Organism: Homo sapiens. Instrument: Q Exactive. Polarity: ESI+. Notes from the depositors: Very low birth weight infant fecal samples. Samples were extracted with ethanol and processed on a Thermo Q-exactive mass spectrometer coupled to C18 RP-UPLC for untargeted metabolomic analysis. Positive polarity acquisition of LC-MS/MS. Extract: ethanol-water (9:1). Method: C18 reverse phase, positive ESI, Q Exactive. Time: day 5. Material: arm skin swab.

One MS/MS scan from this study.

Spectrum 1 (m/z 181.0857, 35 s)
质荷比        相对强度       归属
56.965     250
85.029     311        C4H5O2+ loss of C6H8O
93.070     350        C7H9+ loss of C3H4O3
95.049     388        C6H7O+ loss of C4H6O2
97.065     210        C6H9O+ loss of C4H4O2
99.044     476        C5H7O2+ loss of C5H6O
107.086    344        C8H11+ loss of C2H2O3
109.065    240        C7H9O+ loss of C3H4O2
111.081    316        C7H11O+ loss of C3H2O2
119.049    256        C8H7O+ loss of C2H6O2
121.065    456        C8H9O+ loss of C2H4O2
123.044    262        C7H7O2+ loss of C3H6O
135.081    974        C9H11O+ loss of CH2O2
137.060    957        C8H9O2+ loss of C2H4O
139.076    532        C8H11O2+ loss of C2H2O
151.076    209        C9H11O2+ loss of CH2O
163.076    567        C10H11O2+ loss of H2O
181.086    999        C10H13O3+ precursor
Result: Level 4: C10H13O3+.
